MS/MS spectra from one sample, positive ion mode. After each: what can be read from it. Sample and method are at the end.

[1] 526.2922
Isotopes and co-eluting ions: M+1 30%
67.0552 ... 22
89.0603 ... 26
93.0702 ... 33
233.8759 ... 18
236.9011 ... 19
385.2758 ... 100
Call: lysophosphatidylethanolamine; LPE 22:6; C27H44NO7P; [M+H]+. Retention time: 72 s. Collision energy 30.
Fragment ions: 67.0552 C5H7+; 93.0702 C7H9+; 385.2758 C25H37O3+ loss of C2H8NO4P

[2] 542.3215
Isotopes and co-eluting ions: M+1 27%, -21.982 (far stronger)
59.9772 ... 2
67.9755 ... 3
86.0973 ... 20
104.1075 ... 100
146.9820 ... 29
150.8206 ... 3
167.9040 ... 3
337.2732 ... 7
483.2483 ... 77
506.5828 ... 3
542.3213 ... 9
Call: Ion C26H50NNaO7P+, likely [M+Na]+ of C26H50NO7P; structure open. Likely class: Glycerophospholipids. Retention time: 74 s. Collision energy 30.
Fragment ions: 86.0973 C5H12N+; 104.1075 C5H14NO+; 146.9820 C2H5NaO4P+; 337.2732 C19H38NaO3+; 483.2483 C23H41NaO7P+ loss of C3H9N; 542.3213 C26H50NNaO7P+ (precursor)

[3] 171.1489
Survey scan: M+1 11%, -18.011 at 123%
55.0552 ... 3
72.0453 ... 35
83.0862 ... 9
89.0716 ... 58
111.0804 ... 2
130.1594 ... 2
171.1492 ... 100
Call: The ion is C9H19N2O+. Retention time: 77 s. Collision energy 30.
Fragment ions: 55.0552 C4H7+ loss of C5H12N2O; 72.0453 C3H6NO+ loss of C6H13N; 83.0862 C6H11+ loss of C3H8N2O; 89.0716 C3H9N2O+ loss of C6H10; 171.1492 C9H19N2O+ (precursor)

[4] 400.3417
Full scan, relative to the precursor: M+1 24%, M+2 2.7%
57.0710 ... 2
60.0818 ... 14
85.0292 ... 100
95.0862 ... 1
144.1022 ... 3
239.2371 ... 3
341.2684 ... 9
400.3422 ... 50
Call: The ion is C23H46NO4+. Likely class: Fatty Acyls. Retention time: 78 s. Collision energy 30.
Fragment ions: 60.0818 C3H10N+; 85.0292 C4H5O2+; 400.3422 C23H46NO4+ (precursor)

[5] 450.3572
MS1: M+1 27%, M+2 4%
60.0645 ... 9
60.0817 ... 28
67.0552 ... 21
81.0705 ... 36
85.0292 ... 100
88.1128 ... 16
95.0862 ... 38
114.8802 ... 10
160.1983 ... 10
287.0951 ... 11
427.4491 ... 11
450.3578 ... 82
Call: The ion is C27H48NO4+. Likely class: Fatty Acyls. Retention time: 79 s. Collision energy 30.
Fragment ions: 60.0817 C3H10N+; 67.0552 C5H7+; 81.0705 C6H9+; 85.0292 C4H5O2+; 88.1128 C5H14N+; 95.0862 C7H11+; 450.3578 C27H48NO4+ (precursor)

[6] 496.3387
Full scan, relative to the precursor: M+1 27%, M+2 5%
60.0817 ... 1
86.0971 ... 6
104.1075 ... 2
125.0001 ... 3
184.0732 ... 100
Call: The ion is C24H51NO7P+. Retention time: 80 s. Collision energy 30.
Fragment ions: 86.0971 C5H12N+; 184.0732 C9H12O4+•

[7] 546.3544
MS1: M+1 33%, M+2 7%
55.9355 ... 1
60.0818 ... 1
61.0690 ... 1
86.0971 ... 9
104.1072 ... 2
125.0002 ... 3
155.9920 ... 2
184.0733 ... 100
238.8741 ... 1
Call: Lipid: LPC 20:3 (C28H52NO7P, [M+H]+). Retention time: 80 s. Collision energy 30.
Fragment ions: 86.0971 C5H12N+; 184.0733 C5H15NO4P+

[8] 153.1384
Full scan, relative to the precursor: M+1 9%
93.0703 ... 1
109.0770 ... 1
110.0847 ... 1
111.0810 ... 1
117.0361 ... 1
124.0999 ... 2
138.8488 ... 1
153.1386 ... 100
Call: The ion is C9H17N2+. Retention time: 81 s. Collision energy 30.
Fragment ions: 93.0703 C7H9+ loss of C2H8N2; 109.0770 C6H9N2+ loss of C3H8; 153.1386 C9H17N2+ (precursor)

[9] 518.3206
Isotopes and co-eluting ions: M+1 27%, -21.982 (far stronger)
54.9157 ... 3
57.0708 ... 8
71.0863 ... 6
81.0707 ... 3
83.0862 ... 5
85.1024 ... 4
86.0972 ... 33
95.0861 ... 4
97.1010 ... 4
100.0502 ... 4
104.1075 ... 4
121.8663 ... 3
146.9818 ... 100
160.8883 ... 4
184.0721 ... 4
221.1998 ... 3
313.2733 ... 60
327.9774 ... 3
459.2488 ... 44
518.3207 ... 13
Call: The ion is C24H50NNaO7P+. Retention time: 81 s. Collision energy 30.
Fragment ions: 57.0708 C4H9+; 71.0863 C5H11+; 83.0862 C6H11+; 85.1024 C6H13+; 86.0972 C5H12N+; 97.1010 C7H13+; 104.1075 C5H14NO+; 146.9818 C2H5NaO4P+; 459.2488 C21H41NaO7P+ loss of C3H9N; 518.3207 C24H50NNaO7P+ (precursor)

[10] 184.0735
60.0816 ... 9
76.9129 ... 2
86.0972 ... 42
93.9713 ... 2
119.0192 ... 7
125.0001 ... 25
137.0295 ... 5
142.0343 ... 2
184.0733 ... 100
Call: The ion is C5H15NO4P+. Retention time: 81 s. Collision energy 30.
Fragment ions: 60.0816 C3H10N+ loss of C2H5O4P; 86.0972 C5H12N+ loss of H3PO4; 125.0001 C2H6O4P+ loss of C3H9N; 184.0733 C5H15NO4P+ (precursor)

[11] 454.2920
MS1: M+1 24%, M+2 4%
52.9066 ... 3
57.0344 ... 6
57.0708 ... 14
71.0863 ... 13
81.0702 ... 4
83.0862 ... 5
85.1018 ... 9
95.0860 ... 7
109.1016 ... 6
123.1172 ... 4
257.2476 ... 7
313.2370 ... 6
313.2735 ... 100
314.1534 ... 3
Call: Level 3: LPE 16:0 | C21H44NO7P | [M+H]+. Retention time: 84 s. Collision energy 30.
Fragment ions: 57.0344 C3H5O+; 57.0708 C4H9+; 71.0863 C5H11+; 83.0862 C6H11+; 85.1018 C6H13+; 95.0860 C7H11+; 109.1016 C8H13+; 257.2476 C16H33O2+ loss of C5H12NO5P

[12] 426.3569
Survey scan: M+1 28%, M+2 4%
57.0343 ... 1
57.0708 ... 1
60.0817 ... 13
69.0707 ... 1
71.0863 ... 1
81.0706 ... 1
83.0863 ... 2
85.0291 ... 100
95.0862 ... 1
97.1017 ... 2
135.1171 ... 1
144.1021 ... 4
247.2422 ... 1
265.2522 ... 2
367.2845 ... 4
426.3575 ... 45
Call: The ion is C25H48NO4+. Retention time: 84 s. Collision energy 30.
Fragment ions: 60.0817 C3H10N+; 85.0291 C4H5O2+; 426.3575 C25H48NO4+ (precursor)

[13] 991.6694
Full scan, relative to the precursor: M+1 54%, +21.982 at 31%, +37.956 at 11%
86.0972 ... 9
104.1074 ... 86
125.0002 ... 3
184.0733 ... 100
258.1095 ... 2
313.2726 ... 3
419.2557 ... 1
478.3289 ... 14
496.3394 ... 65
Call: The ion is C48H101N2O14P2+. Retention time: 85 s. Collision energy 30.
Fragment ions: 86.0972 C5H12N+; 104.1074 C5H14NO+; 184.0733 C5H15NO4P+

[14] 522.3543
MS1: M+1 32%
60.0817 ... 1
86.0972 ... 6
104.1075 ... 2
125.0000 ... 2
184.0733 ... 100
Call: The ion is C26H53NO7P+. Retention time: 85 s. Collision energy 30.
Fragment ions: 86.0972 C5H12N+; 184.0733 C5H15NO4P+

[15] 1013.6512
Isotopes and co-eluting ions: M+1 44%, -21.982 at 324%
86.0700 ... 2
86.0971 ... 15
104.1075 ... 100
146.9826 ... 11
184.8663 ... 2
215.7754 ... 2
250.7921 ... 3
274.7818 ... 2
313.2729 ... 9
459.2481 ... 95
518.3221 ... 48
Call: The ion is C48H100N2NaO14P2+. Retention time: 85 s. Collision energy 30.
Fragment ions: 86.0971 C5H12N+; 104.1075 C5H14NO+; 146.9826 C2H5NaO4P+

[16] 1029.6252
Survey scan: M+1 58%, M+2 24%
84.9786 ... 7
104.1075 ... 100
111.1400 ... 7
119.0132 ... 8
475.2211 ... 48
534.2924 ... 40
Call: The ion is C48H100KN2O14P2+. Another ion of the same compound would help confirm this. Retention time: 85 s. Collision energy 30.
Fragment ions: 104.1075 C5H14NO+

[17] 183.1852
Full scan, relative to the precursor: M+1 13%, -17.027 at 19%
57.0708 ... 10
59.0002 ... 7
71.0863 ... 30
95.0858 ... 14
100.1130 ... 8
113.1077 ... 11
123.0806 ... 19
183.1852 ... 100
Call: The ion is C11H23N2+. Retention time: 85 s. Collision energy 30.
Fragment ions: 57.0708 C4H9+ loss of C7H14N2; 71.0863 C5H11+ loss of C6H12N2; 95.0858 C7H11+ loss of C4H12N2; 100.1130 C6H14N+ loss of C5H9N; 113.1077 C6H13N2+ loss of C5H10; 183.1852 C11H23N2+ (precursor)

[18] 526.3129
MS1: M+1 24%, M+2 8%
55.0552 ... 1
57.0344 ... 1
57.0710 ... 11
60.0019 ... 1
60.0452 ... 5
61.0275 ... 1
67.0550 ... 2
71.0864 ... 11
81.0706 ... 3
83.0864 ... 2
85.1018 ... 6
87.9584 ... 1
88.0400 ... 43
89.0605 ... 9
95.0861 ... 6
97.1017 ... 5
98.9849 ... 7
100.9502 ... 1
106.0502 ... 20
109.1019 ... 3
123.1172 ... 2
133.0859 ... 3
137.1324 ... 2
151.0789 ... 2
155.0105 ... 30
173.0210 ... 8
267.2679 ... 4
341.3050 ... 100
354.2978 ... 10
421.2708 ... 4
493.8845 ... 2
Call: Tentative: LPS 18:0 (C24H48NO9P, [M+H]+). Retention time: 86 s. Collision energy 30.
Fragment ions: 95.0861 C7H11+; 97.1017 C7H13+; 98.9849 H4O4P+; 106.0502 C3H8NO3+; 109.1019 C8H13+; 123.1172 C9H15+; 133.0859 C6H13O3+; 137.1324 C10H17+; 155.0105 C3H8O5P+; 173.0210 C3H10O6P+; 341.3050 C21H41O3+ loss of C3H8NO6P

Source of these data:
Organism: Homo sapiens
Instrument: Thermo Q Exactive Orbitrap
Sample: material: whole blood; extract: methanol; clinical group: healthy control; method: reversed-phase C18, positive mode; chromatography: Reversed phase; Phenomenex Kinetex C18 (30 x 2.1mm,1.7um); sample source: Whole blood
Title: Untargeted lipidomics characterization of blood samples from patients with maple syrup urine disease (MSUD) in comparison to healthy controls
